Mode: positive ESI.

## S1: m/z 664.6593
278.284; 100
264.268; 86 "C18H34N+"
82.066; 52 "C5H8N+"
292.299; 47 "C20H38N+"
60.045; 44 "C2H6NO+"
81.070; 20 "C6H9+"
279.287; 20
67.055; 19 "C5H7+"
57.071; 18 "C4H9+"
184.073; 18
Annotation: ceramide; Cer 43:1;O2; C43H85NO3; [M+H]+. tR 261 s.

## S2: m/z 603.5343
603.533; 100 "C39H71O4+ precursor"
95.086; 76 "C7H11+"
67.055; 75 "C5H7+"
81.070; 74 "C6H9+"
69.070; 46 "C5H9+"
57.071; 34 "C4H9+"
83.086; 32 "C6H11+"
55.055; 32 "C4H7+"
109.101; 28 "C8H13+"
93.070; 26 "C7H9+"
Annotation: The ion is C39H71O4+. Class: Glycerolipids. tR 299 s.

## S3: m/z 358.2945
67.055; 100 "C5H7+"
81.070; 97 "C6H9+"
95.086; 65 "C7H11+"
93.070; 48 "C7H9+"
109.101; 47 "C8H13+"
55.055; 46 "C4H7+"
71.050; 45 "C4H7O+"
79.055; 41 "C6H7+"
91.055; 40 "C7H7+"
69.070; 38 "C5H9+"
Annotation: The ion is C20H40NO4+. tR 193 s.

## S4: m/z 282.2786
69.070; 100 "C5H9+"
83.086; 67 "C6H11+"
95.086; 65 "C7H11+"
81.070; 63 "C6H9+"
55.055; 61 "C4H7+"
282.278; 51 "C18H36NO+ precursor"
57.071; 48 "C4H9+"
97.101; 48 "C7H13+"
67.055; 41 "C5H7+"
109.101; 33 "C8H13+"
Annotation: The ion is C18H36NO+. tR 196 s.

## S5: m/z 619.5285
81.070; 100 "C6H9+"
95.086; 88 "C7H11+"
67.055; 82 "C5H7+"
619.527; 59 "C39H71O5+ precursor"
69.070; 55 "C5H9+"
55.055; 48 "C4H7+"
83.086; 41 "C6H11+"
109.101; 38 "C8H13+"
93.070; 37 "C7H9+"
601.517; 35
Annotation: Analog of DG 36:2; mass difference -2.0157, -H2. That gives C39H70O5 ([M+H]+). Suggests two fewer hydrogens (one more ring or double bond). The formula is firmer than the structure. tR 281 s.

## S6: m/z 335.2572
335.257; 100 "C21H35O3+ precursor"
67.055; 88 "C5H7+"
81.070; 84 "C6H9+"
95.086; 63 "C7H11+"
93.070; 53 "C7H9+"
79.055; 46 "C6H7+"
107.086; 31 "C8H11+"
55.055; 30 "C4H7+"
69.070; 30 "C5H9+"
91.055; 29 "C7H7+"
Annotation: The ion is C21H35O3+. tR 185 s.

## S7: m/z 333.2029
333.203; 100 "C18H30NaO4+ precursor"
91.055; 23 "C7H7+"
81.070; 15 "C6H9+"
315.193; 11 "C18H28NaO3+ loss of H2O"
67.055; 10 "C5H7+"
93.070; 9 "C7H9+"
79.055; 8 "C6H7+"
105.070; 8 "C8H9+"
95.086; 7 "C7H11+"
119.086; 7 "C9H11+"
Annotation: C18H30NaO4+; most likely C18H30O4 as [M+Na]+. No structure assigned. tR 178 s.

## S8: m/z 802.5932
184.073; 100 "C5H15NO4P+"
86.097; 30 "C5H12N+"
125.000; 23 "C2H6O4P+"
185.077; 7
60.081; 6 "C3H10N+"
98.984; 3
71.073; 3
104.107; 2
87.100; 2
Annotation: Lipid PC 36:2;O (C44H84NO9P, [M+H]+); chains and positions are not fixed. tR 214 s.

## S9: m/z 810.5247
184.073; 100
86.097; 39 "C5H12N+"
125.000; 21
60.081; 5 "C3H10N+"
71.074; 5
146.982; 5 "C2H5NaO4P+"
98.984; 4
185.077; 4
751.443; 2
104.107; 2
Annotation: The ion is C42H78NNaO10P+. Class: Glycerophospholipids. This ion alone may not settle the call. tR 202 s.

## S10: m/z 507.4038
507.405; 100 "C31H55O5+ precursor"
81.070; 62 "C6H9+"
67.055; 58 "C5H7+"
57.071; 44 "C4H9+"
95.086; 42 "C7H11+"
93.070; 34 "C7H9+"
71.086; 32 "C5H11+"
79.055; 27 "C6H7+"
88.040; 26
69.070; 23 "C5H9+"
Annotation: Best ion formula, uncertain: C31H55O5+. tR 234 s.

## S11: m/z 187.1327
67.055; 100 "C5H7+"
109.101; 98 "C8H13+ loss of C2H6O3"
55.055; 34 "C4H7+"
91.055; 22 "C7H7+ loss of C3H12O3"
173.117; 22 "C9H17O3+ loss of CH2"
81.070; 20 "C6H9+"
83.086; 19 "C6H11+"
97.101; 17 "C7H13+ loss of C3H6O3"
126.055; 16
119.086; 16 "C9H11+ loss of CH8O3"
Annotation: C10H19O3+; most likely C10H18O3 as [M+H]+. No structure assigned. tR 183 s.
Possible structures for C10H18O3 [M+H]+ (probability): Methyl 9-oxononanoate, COC(=O)CCCCCCCC=O, p=33% | something else, p=67%

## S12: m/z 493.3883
67.055; 100 "C5H7+"
493.388; 82 "C30H53O5+ precursor"
109.101; 62 "C8H13+"
264.268; 54
81.070; 51 "C6H9+"
95.086; 41 "C7H11+"
55.055; 28 "C4H7+"
236.237; 26
57.070; 25 "C4H9+"
69.071; 23 "C5H9+"
Annotation: The ion is C30H53O5+. tR 235 s.

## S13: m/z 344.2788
203.128; 100 "C10H19O4+"
97.101; 71 "C7H13+"
125.096; 61 "C8H13O+"
277.216; 56 "C18H29O2+ loss of CH9NO2"
71.086; 54 "C5H11+"
55.055; 44 "C4H7+"
309.242; 39 "C19H33O3+ loss of H2O + NH3"
99.081; 38 "C6H11O+"
107.086; 36 "C8H11+"
67.055; 33 "C5H7+"
Annotation: The ion is C19H38NO4+. Class: Fatty Acyls. tR 178 s.

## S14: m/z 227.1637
81.070; 100 "C6H9+"
67.055; 92 "C5H7+"
93.070; 66 "C7H9+"
149.132; 48 "C11H17+ loss of C2H6O3"
95.086; 42 "C7H11+"
79.055; 38 "C6H7+"
55.055; 30 "C4H7+"
107.086; 30 "C8H11+"
109.101; 28 "C8H13+"
83.086; 27 "C6H11+"
Annotation: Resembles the [M+H]+ spectrum of FA 18:3;O (m/z 295.2268); the precursor differs by -C5H8. That gives C13H22O3 ([M+H]+). The link is tentative. tR 183 s.

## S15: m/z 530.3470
133.101; 100 "C10H13+"
189.112; 21 "C9H17O4+"
149.096; 21 "C10H13O+"
57.071; 21 "C4H9+"
88.040; 20
91.055; 19 "C7H7+"
343.310; 18
171.102; 16 "C9H15O3+"
85.065; 10 "C5H9O+"
81.070; 10 "C6H9+"
Annotation: The ion is C31H48NO6+. Class: Benzene and substituted derivatives. tR 192 s.

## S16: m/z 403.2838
403.283; 100 "C25H39O4+ precursor"
67.055; 57 "C5H7+"
81.070; 54 "C6H9+"
91.055; 52 "C7H7+"
401.264; 51
311.236; 48
93.070; 44 "C7H9+"
95.086; 43 "C7H11+"
79.055; 42 "C6H7+"
105.070; 37 "C8H9+"
Annotation: The ion is C25H39O4+. tR 189 s.

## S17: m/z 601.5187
81.070; 100 "C6H9+"
601.518; 95 "C39H69O4+ precursor"
67.055; 91 "C5H7+"
95.086; 83 "C7H11+"
69.070; 40 "C5H9+"
55.055; 35 "C4H7+"
109.101; 32 "C8H13+"
79.055; 32 "C6H7+"
93.070; 31 "C7H9+"
83.086; 26 "C6H11+"
Annotation: The ion is C39H69O4+. Class: Glycerolipids. tR 281 s.

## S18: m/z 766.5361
184.073; 100 "C5H15NO4P+"
625.517; 85
91.055; 61 "C7H7+"
67.055; 59 "C5H7+"
81.070; 52 "C6H9+"
95.086; 46 "C7H11+"
79.055; 41 "C6H7+"
339.289; 40
627.532; 38
69.070; 35 "C5H9+"
Annotation: The ion is C43H77NO8P+. Class: Glycerophospholipids. tR 231 s.

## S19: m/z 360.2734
67.055; 100 "C5H7+"
81.070; 88 "C6H9+"
95.086; 78 "C7H11+"
93.070; 75 "C7H9+"
79.055; 70 "C6H7+"
91.055; 67 "C7H7+"
55.055; 60 "C4H7+"
69.070; 54 "C5H9+"
105.070; 48 "C8H9+"
107.086; 45 "C8H11+"
Annotation: The ion is C19H38NO5+. Class: Fatty Acyls. tR 184 s.

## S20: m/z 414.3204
414.320; 100 "C23H44NO5+ precursor"
81.070; 24 "C6H9+"
95.086; 21 "C7H11+"
67.055; 21 "C5H7+"
280.263; 17
60.045; 16 "C2H6NO+"
69.070; 13 "C5H9+"
90.055; 12 "C3H8NO2+"
109.101; 12 "C8H13+"
372.310; 10 "C21H42NO4+ loss of C2H2O"
Annotation: The ion is C23H44NO5+. tR 183 s.

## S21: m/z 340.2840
340.284; 100 "C20H38NO3+ precursor"
60.045; 28 "C2H6NO+"
69.070; 21 "C5H9+"
81.070; 19 "C6H9+"
298.273; 18
83.086; 17 "C6H11+"
95.086; 16 "C7H11+"
67.055; 16 "C5H7+"
55.055; 16 "C4H7+"
280.263; 16 "C18H34NO+ loss of C2H4O2"
Annotation: The ion is C20H38NO3+. tR 188 s.

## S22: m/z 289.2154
289.215; 100 "C19H29O2+ precursor"
105.070; 82 "C8H9+"
93.070; 79 "C7H9+"
91.055; 73 "C7H7+"
119.086; 70 "C9H11+"
81.070; 61 "C6H9+"
79.055; 58 "C6H7+"
133.101; 53 "C10H13+"
67.055; 48 "C5H7+"
147.117; 45 "C11H15+"
Annotation: The ion is C19H29O2+. tR 179 s.

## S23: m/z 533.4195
533.420; 100 "C33H57O5+ precursor"
81.070; 70 "C6H9+"
67.055; 65 "C5H7+"
93.070; 48 "C7H9+"
69.070; 43 "C5H9+"
95.086; 42 "C7H11+"
79.055; 37 "C6H7+"
55.055; 30 "C4H7+"
83.086; 27 "C6H11+"
107.086; 24 "C8H11+"
Annotation: The ion is C33H57O5+. Class: Glycerolipids. tR 234 s.

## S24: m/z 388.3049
81.070; 100 "C6H9+"
67.055; 81 "C5H7+"
353.268; 57 "C21H37O4+ loss of H2O + NH3"
95.086; 57 "C7H11+"
79.055; 51 "C6H7+"
93.070; 47 "C7H9+"
279.232; 38 "C18H31O2+"
69.070; 37 "C5H9+"
91.054; 37 "C7H7+"
107.086; 34 "C8H11+"
Annotation: The ion is C21H42NO5+. tR 179 s.

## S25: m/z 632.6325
264.268; 100
292.299; 45
82.066; 30 "C5H8N+"
265.271; 17
67.055; 10 "C5H7+"
81.070; 10 "C6H9+"
282.278; 9
632.633; 9 "C42H82NO2+ precursor"
293.303; 8
95.086; 8 "C7H11+"
Annotation: Lipid: Cer 42:1;O2 (C42H83NO3, [M+H-H2O]+). tR 220 s.

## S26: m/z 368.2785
81.070; 100 "C6H9+"
67.055; 95 "C5H7+"
368.281; 92 "C21H38NO4+ precursor"
308.258; 85 "C19H34NO2+ loss of C2H4O2"
277.215; 83
93.070; 72 "C7H9+"
100.112; 67 "C6H14N+"
95.086; 64 "C7H11+"
55.055; 62 "C4H7+"
69.070; 60 "C5H9+"
Annotation: The ion is C21H38NO4+. tR 184 s.

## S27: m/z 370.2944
67.055; 100 "C5H7+"
81.070; 92 "C6H9+"
95.086; 87 "C7H11+"
93.070; 70 "C7H9+"
69.070; 56 "C5H9+"
79.055; 54 "C6H7+"
71.086; 53 "C5H11+"
277.215; 51
351.252; 50
107.086; 49 "C8H11+"
Annotation: The ion is C21H40NO4+. tR 188 s.

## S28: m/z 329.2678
81.070; 100 "C6H9+"
121.101; 89 "C9H13+"
67.055; 84 "C5H7+"
95.086; 73 "C7H11+"
237.221; 72
69.070; 71 "C5H9+"
219.210; 70 "C16H27+"
93.070; 64 "C7H9+"
55.055; 60 "C4H7+"
135.117; 59 "C10H15+"
Annotation: C19H37O4+; most likely C19H36O4 as [M+H]+. No structure assigned. Class: Fatty Acyls. tR 187 s.

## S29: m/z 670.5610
67.055; 100 "C5H7+"
81.070; 84 "C6H9+"
95.086; 73 "C7H11+"
57.071; 53 "C4H9+"
93.070; 52 "C7H9+"
341.304; 49
71.086; 46 "C5H11+"
69.070; 45 "C5H9+"
79.055; 43 "C6H7+"
535.434; 39
Annotation: The ion is C39H76NO7+. tR 244 s.

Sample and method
Sample origin: Mus musculus
Acquired on: Q Exactive Plus
Run details: time: 17 days after infection; material: oesophagus; treatment: infected, benznidazole; method: C8 column, positive mode, Q Exactive Plus; health: acute Chagas disease; strain: C3H/HeJ
Data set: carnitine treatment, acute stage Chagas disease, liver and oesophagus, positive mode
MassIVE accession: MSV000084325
